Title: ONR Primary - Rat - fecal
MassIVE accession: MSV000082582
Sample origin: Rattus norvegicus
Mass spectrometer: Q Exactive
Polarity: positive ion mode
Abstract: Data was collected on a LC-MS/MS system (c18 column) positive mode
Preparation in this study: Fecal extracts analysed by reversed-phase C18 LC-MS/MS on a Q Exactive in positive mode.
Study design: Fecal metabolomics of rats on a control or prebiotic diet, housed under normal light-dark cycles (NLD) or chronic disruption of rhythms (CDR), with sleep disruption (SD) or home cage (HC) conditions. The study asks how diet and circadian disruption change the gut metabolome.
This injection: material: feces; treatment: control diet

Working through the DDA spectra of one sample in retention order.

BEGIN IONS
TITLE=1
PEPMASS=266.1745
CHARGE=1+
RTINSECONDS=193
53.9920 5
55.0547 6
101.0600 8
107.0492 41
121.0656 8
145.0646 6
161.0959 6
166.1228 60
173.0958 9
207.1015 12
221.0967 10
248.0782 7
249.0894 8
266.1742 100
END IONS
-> Ion formula C15H24NO3+; adduct and structure open. (p = 0.98).
Peak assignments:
- 55.0547 C4H7+
- 101.0600 C5H9O2+
- 107.0492 C7H7O+
- 121.0656 C8H9O+
- 145.0646 C10H9O+
- 161.0959 C11H13O+
- 166.1228 C10H16NO+
- 173.0958 C12H13O+ (loss of C3H11NO2)
- 207.1015 C12H15O3+ (loss of C3H9N)
- 266.1742 C15H24NO3+ (precursor)

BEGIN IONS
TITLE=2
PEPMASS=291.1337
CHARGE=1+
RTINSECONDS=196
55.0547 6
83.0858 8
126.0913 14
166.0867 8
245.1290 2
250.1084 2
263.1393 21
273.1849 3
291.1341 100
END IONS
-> Ion formula C15H19N2O4+; adduct and structure open. (p = 0.99).
Peak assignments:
- 55.0547 C4H7+
- 83.0858 C6H11+
- 126.0913 C7H12NO+
- 166.0867 C9H12NO2+
- 245.1290 C14H17N2O2+ (loss of CH2O2)
- 250.1084 C13H16NO4+ (loss of C2H3N)
- 263.1393 C14H19N2O3+ (loss of CO)
- 291.1341 C15H19N2O4+ (precursor)

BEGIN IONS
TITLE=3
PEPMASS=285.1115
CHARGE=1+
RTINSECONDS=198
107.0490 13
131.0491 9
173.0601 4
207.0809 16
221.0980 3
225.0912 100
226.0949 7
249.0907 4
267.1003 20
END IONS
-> Likely formula C17H16O4 ([M+H]+, ion C17H17O4+). (p = 0.94).
Peak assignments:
- 107.0490 C7H7O+
- 131.0491 C9H7O+
- 207.0809 C15H11O+ (loss of C2H6O3)
- 225.0912 C15H13O2+ (loss of C2H4O2)
- 249.0907 C17H13O2+ (loss of 2 H2O)

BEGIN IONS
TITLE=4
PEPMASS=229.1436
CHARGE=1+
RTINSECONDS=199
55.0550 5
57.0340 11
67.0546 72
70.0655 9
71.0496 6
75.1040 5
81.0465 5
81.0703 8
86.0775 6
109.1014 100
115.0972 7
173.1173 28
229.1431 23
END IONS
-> Likely formula C12H20O4 ([M+H]+, ion C12H21O4+). (p = 0.96).
Peak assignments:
- 55.0550 C4H7+
- 57.0340 C3H5O+
- 67.0546 C5H7+
- 71.0496 C4H7O+
- 81.0703 C6H9+
- 109.1014 C8H13+
- 173.1173 C9H17O3+ (loss of C3H4O)
- 229.1431 C12H21O4+ (precursor)

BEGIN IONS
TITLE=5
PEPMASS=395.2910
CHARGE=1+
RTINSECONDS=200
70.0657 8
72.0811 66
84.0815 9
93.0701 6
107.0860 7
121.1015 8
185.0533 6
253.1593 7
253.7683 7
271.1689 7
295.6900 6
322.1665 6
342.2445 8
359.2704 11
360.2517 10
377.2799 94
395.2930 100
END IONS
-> Likely formula C22H38N2O4 ([M+H]+, ion C22H39N2O4+). (p = 0.92).
Peak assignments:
- 70.0657 C4H8N+
- 72.0811 C4H10N+
- 84.0815 C5H10N+
- 93.0701 C7H9+
- 107.0860 C8H11+
- 121.1015 C9H13+
- 342.2445 C22H32NO2+ (loss of 2 H2O + NH3)
- 359.2704 C22H35N2O2+ (loss of 2 H2O)
- 377.2799 C22H37N2O3+ (loss of H2O)
- 395.2930 C22H39N2O4+ (precursor)

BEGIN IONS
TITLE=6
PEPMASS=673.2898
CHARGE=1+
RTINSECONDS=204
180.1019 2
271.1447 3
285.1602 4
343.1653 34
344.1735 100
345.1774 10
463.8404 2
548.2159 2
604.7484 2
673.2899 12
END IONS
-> No confident match or formula.

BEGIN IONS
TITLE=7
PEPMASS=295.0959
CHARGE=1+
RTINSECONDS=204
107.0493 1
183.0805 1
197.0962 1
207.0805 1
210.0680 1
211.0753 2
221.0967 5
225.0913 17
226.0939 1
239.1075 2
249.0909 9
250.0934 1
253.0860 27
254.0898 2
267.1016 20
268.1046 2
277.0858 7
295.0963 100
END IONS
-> Ion formula C18H15O4+; adduct and structure open. (p = 1.00).
Peak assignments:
- 183.0805 C13H11O+
- 207.0805 C15H11O+ (loss of C3H4O3)
- 211.0753 C14H11O2+ (loss of C4H4O2)
- 221.0967 C16H13O+ (loss of C2H2O3)
- 225.0913 C15H13O2+ (loss of C3H2O2)
- 239.1075 C16H15O2+ (loss of C2O2)
- 249.0909 C17H13O2+ (loss of CH2O2)
- 253.0860 C16H13O3+ (loss of C2H2O)
- 267.1016 C17H15O3+ (loss of CO)
- 277.0858 C18H13O3+ (loss of H2O)
- 295.0963 C18H15O4+ (precursor)

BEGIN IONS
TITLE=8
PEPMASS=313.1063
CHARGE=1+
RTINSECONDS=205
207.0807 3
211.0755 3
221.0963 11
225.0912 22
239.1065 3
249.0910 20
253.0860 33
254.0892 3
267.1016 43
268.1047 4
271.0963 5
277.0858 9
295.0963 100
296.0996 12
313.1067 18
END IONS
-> Likely formula C18H16O5 ([M+H]+, ion C18H17O5+). (p = 0.90).
Peak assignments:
- 221.0963 C16H13O+ (loss of C2H4O4)
- 225.0912 C15H13O2+ (loss of C3H4O3)
- 249.0910 C17H13O2+ (loss of CH2O2 + H2O)
- 253.0860 C16H13O3+ (loss of C2H4O2)
- 267.1016 C17H15O3+ (loss of CH2O2)
- 271.0963 C16H15O4+ (loss of C2H2O)
- 277.0858 C18H13O3+ (loss of 2 H2O)
- 295.0963 C18H15O4+ (loss of H2O)
- 313.1067 C18H17O5+ (precursor)

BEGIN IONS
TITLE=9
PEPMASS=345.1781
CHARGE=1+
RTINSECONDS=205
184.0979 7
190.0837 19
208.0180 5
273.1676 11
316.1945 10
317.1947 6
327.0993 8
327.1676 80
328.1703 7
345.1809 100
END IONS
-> No annotation.

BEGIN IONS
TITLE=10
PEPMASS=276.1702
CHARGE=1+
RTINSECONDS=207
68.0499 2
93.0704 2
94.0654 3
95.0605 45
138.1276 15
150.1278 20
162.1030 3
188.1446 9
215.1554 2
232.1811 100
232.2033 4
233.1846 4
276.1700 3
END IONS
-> Ion formula C15H22N3O2+; adduct and structure open. (p = 0.95).
Possible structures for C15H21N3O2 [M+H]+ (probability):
- CCCCCc1cccn1C(Cc1cnc[nH]1)C(=O)O (in silico): 12%
- other: 88%
Peak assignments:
- 95.0605 C5H7N2+
- 138.1276 C9H16N+
- 150.1278 C10H16N+
- 188.1446 C13H18N+ (loss of C2H4N2O2)
- 232.1811 C14H22N3+ (loss of CO2)
- 276.1700 C15H22N3O2+ (precursor)

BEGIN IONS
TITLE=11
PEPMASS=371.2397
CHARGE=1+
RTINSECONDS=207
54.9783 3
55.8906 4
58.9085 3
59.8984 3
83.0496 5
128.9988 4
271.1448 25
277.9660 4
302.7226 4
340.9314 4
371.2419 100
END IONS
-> Unassigned.

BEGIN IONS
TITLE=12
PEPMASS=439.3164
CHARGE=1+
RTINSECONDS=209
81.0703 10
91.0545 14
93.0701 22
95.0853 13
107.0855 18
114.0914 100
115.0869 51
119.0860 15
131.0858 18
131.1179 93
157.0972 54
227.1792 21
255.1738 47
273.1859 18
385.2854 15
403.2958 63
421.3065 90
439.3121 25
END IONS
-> Likely formula C24H42N2O5 ([M+H]+, ion C24H43N2O5+). (p = 0.87).
Peak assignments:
- 81.0703 C6H9+
- 91.0545 C7H7+
- 93.0701 C7H9+
- 95.0853 C7H11+
- 107.0855 C8H11+
- 114.0914 C6H12NO+
- 115.0869 C5H11N2O+
- 119.0860 C9H11+
- 131.0858 C10H11+
- 131.1179 C6H15N2O+
- 157.0972 C7H13N2O2+
- 227.1792 C17H23+
- 385.2854 C24H37N2O2+ (loss of 3 H2O)
- 403.2958 C24H39N2O3+ (loss of 2 H2O)
- 421.3065 C24H41N2O4+ (loss of H2O)
- 439.3121 C24H43N2O5+ (precursor)

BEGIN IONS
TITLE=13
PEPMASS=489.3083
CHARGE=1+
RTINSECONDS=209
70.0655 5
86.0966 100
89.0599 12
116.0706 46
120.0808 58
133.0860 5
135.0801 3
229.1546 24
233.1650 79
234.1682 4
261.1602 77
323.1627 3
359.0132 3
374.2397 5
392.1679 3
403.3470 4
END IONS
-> Likely formula C26H40N4O5 ([M+H]+, ion C26H41N4O5+). Likely class: Polypeptides. (p = 0.99).
Possible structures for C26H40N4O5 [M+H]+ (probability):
- CCC(C)C(N)C(=O)NC(Cc1ccccc1)C(=O)NC(C(=O)N1CCCC1C(=O)O)C(C)CC (in silico): 9%
- CCC(C)C(N)C(=O)NC(Cc1ccccc1)C(=O)NC(CC(C)C)C(=O)N1CCCC1C(=O)O (in silico): 3%
- CCC(C)C(NC(=O)C(Cc1ccccc1)NC(=O)C(N)CC(C)C)C(=O)N1CCCC1C(=O)O (in silico): 3%
- other: 85%
Peak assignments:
- 70.0655 C4H8N+
- 86.0966 C5H12N+
- 116.0706 C5H10NO2+
- 120.0808 C8H10N+
- 229.1546 C11H21N2O3+
- 233.1650 C14H21N2O+
- 261.1602 C15H21N2O2+

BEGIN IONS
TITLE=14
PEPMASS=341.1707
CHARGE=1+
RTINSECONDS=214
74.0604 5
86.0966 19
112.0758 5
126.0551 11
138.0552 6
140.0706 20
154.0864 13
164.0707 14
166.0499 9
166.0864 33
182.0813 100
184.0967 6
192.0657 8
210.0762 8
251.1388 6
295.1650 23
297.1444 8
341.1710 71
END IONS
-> Ion formula C16H25N2O6+; adduct and structure open. Likely class: Carboxylic acids and derivatives. (p = 0.99).
Peak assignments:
- 74.0604 C3H8NO+
- 86.0966 C5H12N+
- 112.0758 C6H10NO+
- 126.0551 C6H8NO2+
- 138.0552 C7H8NO2+
- 140.0706 C7H10NO2+
- 154.0864 C8H12NO2+
- 164.0707 C9H10NO2+
- 166.0499 C8H8NO3+
- 166.0864 C9H12NO2+
- 182.0813 C9H12NO3+
- 184.0967 C9H14NO3+
- 192.0657 C10H10NO3+
- 210.0762 C10H12NO4+
- 251.1388 C13H19N2O3+ (loss of C3H6O3)
- 295.1650 C15H23N2O4+ (loss of CH2O2)
- 297.1444 C14H21N2O5+ (loss of C2H4O)
- 341.1710 C16H25N2O6+ (precursor)

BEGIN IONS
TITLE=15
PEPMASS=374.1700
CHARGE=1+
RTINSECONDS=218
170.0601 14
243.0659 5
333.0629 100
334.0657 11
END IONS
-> Not annotated.

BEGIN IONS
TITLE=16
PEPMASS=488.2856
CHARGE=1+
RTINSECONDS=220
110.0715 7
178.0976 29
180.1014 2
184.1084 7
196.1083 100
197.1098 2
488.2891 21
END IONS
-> No annotation.

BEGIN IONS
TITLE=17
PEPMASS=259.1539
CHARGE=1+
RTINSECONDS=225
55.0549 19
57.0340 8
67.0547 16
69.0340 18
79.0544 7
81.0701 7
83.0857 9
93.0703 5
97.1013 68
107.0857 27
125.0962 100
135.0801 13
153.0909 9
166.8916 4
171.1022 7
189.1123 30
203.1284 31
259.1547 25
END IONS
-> Likely formula C13H22O5 ([M+H]+, ion C13H23O5+). Likely class: Fatty Acyls. (p = 0.87).
Possible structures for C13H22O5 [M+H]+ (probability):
- COC(=O)CCCCCCCC(=O)OCC1CO1 (in silico): 5%
- 9-[(3-methyloxiran-2-yl)methoxy]-9-oxononanoic acid, CC1OC1COC(=O)CCCCCCCC(=O)O: 4%
- 10-(oxiran-2-ylmethoxy)-10-oxodecanoic acid, O=C(O)CCCCCCCCC(=O)OCC1CO1: 3%
- other: 88%
Peak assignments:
- 55.0549 C4H7+
- 57.0340 C3H5O+
- 67.0547 C5H7+
- 69.0340 C4H5O+
- 79.0544 C6H7+
- 81.0701 C6H9+
- 83.0857 C6H11+
- 93.0703 C7H9+
- 97.1013 C7H13+
- 107.0857 C8H11+
- 125.0962 C8H13O+
- 135.0801 C9H11O+
- 153.0909 C9H13O2+
- 171.1022 C9H15O3+ (loss of C4H8O2)
- 189.1123 C9H17O4+ (loss of C4H6O)
- 203.1284 C10H19O4+ (loss of C3H4O)
- 259.1547 C13H23O5+ (precursor)

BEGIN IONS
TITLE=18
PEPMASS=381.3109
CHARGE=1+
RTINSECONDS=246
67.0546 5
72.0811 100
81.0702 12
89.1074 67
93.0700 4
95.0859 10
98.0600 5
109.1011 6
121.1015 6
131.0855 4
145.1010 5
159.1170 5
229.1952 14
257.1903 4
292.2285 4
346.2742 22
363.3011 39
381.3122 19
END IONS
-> Likely formula C22H40N2O3 ([M+H]+, ion C22H41N2O3+). (p = 0.81).
Possible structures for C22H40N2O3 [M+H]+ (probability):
- CCCCCC(O)C=CC1CCC(=O)C1CCCCC(=O)NCCCCN (in silico): 11%
- other: 89%
Peak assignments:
- 67.0546 C5H7+
- 72.0811 C4H10N+
- 81.0702 C6H9+
- 89.1074 C4H13N2+
- 95.0859 C7H11+
- 98.0600 C5H8NO+
- 109.1011 C8H13+
- 121.1015 C9H13+
- 145.1010 C11H13+
- 159.1170 C12H15+
- 292.2285 C18H30NO2+ (loss of C4H11NO)
- 346.2742 C22H36NO2+ (loss of H2O + NH3)
- 363.3011 C22H39N2O2+ (loss of H2O)
- 381.3122 C22H41N2O3+ (precursor)

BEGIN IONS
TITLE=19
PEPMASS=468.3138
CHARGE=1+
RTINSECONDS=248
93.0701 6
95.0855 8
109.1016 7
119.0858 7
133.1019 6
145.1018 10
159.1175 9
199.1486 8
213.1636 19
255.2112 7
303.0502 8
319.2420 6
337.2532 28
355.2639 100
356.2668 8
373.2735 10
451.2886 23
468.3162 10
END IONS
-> Ion formula C26H46NO4S+; adduct and structure open. Likely class: Steroids and steroid derivatives. (p = 0.98).
Peak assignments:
- 93.0701 C7H9+
- 95.0855 C7H11+
- 109.1016 C8H13+
- 119.0858 C9H11+
- 133.1019 C10H13+
- 145.1018 C11H13+
- 159.1175 C12H15+
- 199.1486 C15H19+
- 213.1636 C16H21+
- 255.2112 C19H27+
- 319.2420 C24H31+
- 337.2532 C24H33O+
- 355.2639 C24H35O2+
- 373.2735 C24H37O3+ (loss of C2H9NOS)
- 451.2886 C26H43O4S+ (loss of NH3)
- 468.3162 C26H46NO4S+ (precursor)

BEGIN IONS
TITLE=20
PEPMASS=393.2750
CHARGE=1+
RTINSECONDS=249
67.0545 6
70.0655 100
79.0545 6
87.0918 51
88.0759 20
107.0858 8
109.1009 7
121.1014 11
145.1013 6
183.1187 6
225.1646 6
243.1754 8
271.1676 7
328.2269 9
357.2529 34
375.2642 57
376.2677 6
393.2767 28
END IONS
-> Likely formula C22H36N2O4 ([M+H]+, ion C22H37N2O4+). (p = 0.84).
Peak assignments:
- 67.0545 C5H7+
- 70.0655 C4H8N+
- 79.0545 C6H7+
- 87.0918 C4H11N2+
- 88.0759 C4H10NO+
- 107.0858 C8H11+
- 109.1009 C8H13+
- 121.1014 C9H13+
- 145.1013 C11H13+
- 243.1754 C17H23O+
- 328.2269 C21H30NO2+ (loss of CH7NO2)
- 357.2529 C22H33N2O2+ (loss of 2 H2O)
- 375.2642 C22H35N2O3+ (loss of H2O)
- 393.2767 C22H37N2O4+ (precursor)

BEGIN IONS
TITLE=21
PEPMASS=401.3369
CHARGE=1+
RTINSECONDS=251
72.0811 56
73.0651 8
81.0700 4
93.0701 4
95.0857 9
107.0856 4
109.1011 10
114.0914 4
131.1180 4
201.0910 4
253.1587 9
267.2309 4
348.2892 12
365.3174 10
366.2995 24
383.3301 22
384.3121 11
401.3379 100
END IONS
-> Likely formula C22H44N2O4 ([M+H]+, ion C22H45N2O4+). (p = 0.94).
Peak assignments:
- 72.0811 C4H10N+
- 73.0651 C4H9O+
- 81.0700 C6H9+
- 93.0701 C7H9+
- 95.0857 C7H11+
- 107.0856 C8H11+
- 109.1011 C8H13+
- 114.0914 C6H12NO+
- 131.1180 C6H15N2O+
- 267.2309 C17H31O2+
- 348.2892 C22H38NO2+ (loss of 2 H2O + NH3)
- 365.3174 C22H41N2O2+ (loss of 2 H2O)
- 366.2995 C22H40NO3+ (loss of H2O + NH3)
- 384.3121 C22H42NO4+ (loss of NH3)
- 401.3379 C22H45N2O4+ (precursor)

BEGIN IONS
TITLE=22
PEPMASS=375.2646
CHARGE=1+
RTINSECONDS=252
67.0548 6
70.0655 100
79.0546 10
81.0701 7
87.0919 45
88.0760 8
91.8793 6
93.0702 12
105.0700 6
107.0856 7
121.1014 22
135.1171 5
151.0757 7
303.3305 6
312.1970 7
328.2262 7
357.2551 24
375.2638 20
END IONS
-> Ion formula C22H35N2O3+; adduct and structure open. (p = 0.99) Possibly an in-source product of 20.
Peak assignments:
- 67.0548 C5H7+
- 70.0655 C4H8N+
- 79.0546 C6H7+
- 81.0701 C6H9+
- 87.0919 C4H11N2+
- 88.0760 C4H10NO+
- 93.0702 C7H9+
- 105.0700 C8H9+
- 107.0856 C8H11+
- 121.1014 C9H13+
- 135.1171 C10H15+
- 151.0757 C9H11O2+
- 312.1970 C20H26NO2+ (loss of C2H9NO)
- 328.2262 C21H30NO2+ (loss of CH5NO)
- 357.2551 C22H33N2O2+ (loss of H2O)
- 375.2638 C22H35N2O3+ (precursor)

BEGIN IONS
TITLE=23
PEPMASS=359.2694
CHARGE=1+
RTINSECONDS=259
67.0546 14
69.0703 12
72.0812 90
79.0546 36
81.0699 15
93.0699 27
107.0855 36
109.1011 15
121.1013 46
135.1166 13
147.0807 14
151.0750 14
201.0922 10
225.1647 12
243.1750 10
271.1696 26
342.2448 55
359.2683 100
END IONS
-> Best ion formula, uncertain: C22H35N2O2+. (p = 0.76).
Peak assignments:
- 67.0546 C5H7+
- 69.0703 C5H9+
- 72.0812 C4H10N+
- 79.0546 C6H7+
- 81.0699 C6H9+
- 93.0699 C7H9+
- 107.0855 C8H11+
- 109.1011 C8H13+
- 121.1013 C9H13+
- 135.1166 C10H15+
- 147.0807 C10H11O+
- 151.0750 C9H11O2+
- 201.0922 C13H13O2+
- 225.1647 C17H21+
- 243.1750 C17H23O+
- 271.1696 C18H23O2+ (loss of C4H12N2)
- 342.2448 C22H32NO2+ (loss of NH3)
- 359.2683 C22H35N2O2+ (precursor)

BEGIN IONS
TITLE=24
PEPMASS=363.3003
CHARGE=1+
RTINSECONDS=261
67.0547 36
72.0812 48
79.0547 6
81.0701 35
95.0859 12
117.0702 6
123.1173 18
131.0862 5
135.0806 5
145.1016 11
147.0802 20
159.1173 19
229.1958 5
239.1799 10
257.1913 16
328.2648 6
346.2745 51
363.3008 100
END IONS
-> Likely formula C22H38N2O2 ([M+H]+, ion C22H39N2O2+). (p = 0.77).
Peak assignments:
- 67.0547 C5H7+
- 72.0812 C4H10N+
- 79.0547 C6H7+
- 81.0701 C6H9+
- 95.0859 C7H11+
- 117.0702 C9H9+
- 123.1173 C9H15+
- 131.0862 C10H11+
- 135.0806 C9H11O+
- 145.1016 C11H13+
- 147.0802 C10H11O+
- 159.1173 C12H15+
- 229.1958 C17H25+
- 328.2648 C22H34NO+ (loss of H2O + NH3)
- 346.2745 C22H36NO2+ (loss of NH3)
- 363.3008 C22H39N2O2+ (precursor)

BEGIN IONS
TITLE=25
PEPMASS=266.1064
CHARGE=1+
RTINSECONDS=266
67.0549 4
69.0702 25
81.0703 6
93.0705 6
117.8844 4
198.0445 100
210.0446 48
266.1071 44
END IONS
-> Likely formula C11H15N5OS ([M+H]+, ion C11H16N5OS+). Likely class: Imidazopyrimidines. (p = 0.96).
Possible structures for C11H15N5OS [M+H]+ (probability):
- CSc1nc(NCC=C(C)C)c2[nH]c(=O)[nH]c2n1 (in silico): 14%
- other: 86%
Peak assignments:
- 69.0702 C5H9+
- 81.0703 C6H9+
- 93.0705 C7H9+
- 198.0445 C6H8N5OS+ (loss of C5H8)
- 210.0446 C7H8N5OS+ (loss of C4H8)
- 266.1071 C11H16N5OS+ (precursor)

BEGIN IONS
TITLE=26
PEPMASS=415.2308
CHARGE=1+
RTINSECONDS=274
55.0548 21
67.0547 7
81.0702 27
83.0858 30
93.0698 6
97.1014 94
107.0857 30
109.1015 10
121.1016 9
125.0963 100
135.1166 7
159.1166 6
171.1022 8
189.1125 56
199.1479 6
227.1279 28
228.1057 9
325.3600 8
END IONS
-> Ion formula C21H35O8+; adduct and structure open. (p = 0.94).
Peak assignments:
- 55.0548 C4H7+
- 67.0547 C5H7+
- 81.0702 C6H9+
- 83.0858 C6H11+
- 93.0698 C7H9+
- 97.1014 C7H13+
- 107.0857 C8H11+
- 109.1015 C8H13+
- 121.1016 C9H13+
- 125.0963 C8H13O+
- 135.1166 C10H15+
- 159.1166 C12H15+
- 171.1022 C9H15O3+
- 189.1125 C9H17O4+
- 199.1479 C15H19+
- 227.1279 C12H19O4+

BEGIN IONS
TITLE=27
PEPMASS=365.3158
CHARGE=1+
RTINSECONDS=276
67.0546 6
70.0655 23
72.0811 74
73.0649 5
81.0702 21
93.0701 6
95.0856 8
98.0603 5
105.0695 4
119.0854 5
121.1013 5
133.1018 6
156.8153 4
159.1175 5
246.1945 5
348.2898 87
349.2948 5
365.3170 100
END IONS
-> Ion formula C22H41N2O2+; adduct and structure open. (p = 0.99).
Peak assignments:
- 67.0546 C5H7+
- 70.0655 C4H8N+
- 72.0811 C4H10N+
- 73.0649 C4H9O+
- 81.0702 C6H9+
- 93.0701 C7H9+
- 95.0856 C7H11+
- 98.0603 C5H8NO+
- 105.0695 C8H9+
- 119.0854 C9H11+
- 121.1013 C9H13+
- 133.1018 C10H13+
- 159.1175 C12H15+
- 348.2898 C22H38NO2+ (loss of NH3)
- 365.3170 C22H41N2O2+ (precursor)

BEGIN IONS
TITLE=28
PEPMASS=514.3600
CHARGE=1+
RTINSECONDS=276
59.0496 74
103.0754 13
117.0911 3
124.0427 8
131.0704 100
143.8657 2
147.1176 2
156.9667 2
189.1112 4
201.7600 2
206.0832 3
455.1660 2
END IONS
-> Likely formula C24H48O10 ([M+NH4]+, ion C24H52NO10+). (p = 0.98).
Possible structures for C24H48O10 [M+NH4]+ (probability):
- CC(O)COC(C)COC(C)COC(C)COC(C)COC(C)COC(C)COC(C)C(=O)O (in silico): 16%
- CC(O)COC(C)COC(C)COC(C)C(=O)OC(C)COC(C)COC(C)COC(C)CO: 8%
- CC(O)COC(C)COC(C)COC(C)COC(C)COC(C)COC(C)COCCC(=O)O: 4%
- other: 72%
Peak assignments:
- 59.0496 C3H7O+
- 103.0754 C5H11O2+
- 131.0704 C6H11O3+

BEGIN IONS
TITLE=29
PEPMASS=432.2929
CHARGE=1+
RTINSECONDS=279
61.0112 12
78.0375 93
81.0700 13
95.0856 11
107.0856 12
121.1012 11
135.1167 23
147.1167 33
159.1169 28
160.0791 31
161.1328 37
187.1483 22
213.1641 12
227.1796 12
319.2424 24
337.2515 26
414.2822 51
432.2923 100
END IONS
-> Best ion formula, uncertain: C26H42NO2S+. Likely class: Steroids and steroid derivatives. (p = 0.84).
Peak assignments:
- 61.0112 C2H5S+
- 78.0375 C2H8NS+
- 81.0700 C6H9+
- 95.0856 C7H11+
- 107.0856 C8H11+
- 121.1012 C9H13+
- 135.1167 C10H15+
- 147.1167 C11H15+
- 159.1169 C12H15+
- 160.0791 C7H14NOS+
- 161.1328 C12H17+
- 187.1483 C14H19+
- 213.1641 C16H21+
- 227.1796 C17H23+
- 319.2424 C24H31+
- 337.2515 C24H33O+ (loss of C2H9NOS)
- 414.2822 C26H40NOS+ (loss of H2O)
- 432.2923 C26H42NO2S+ (precursor)
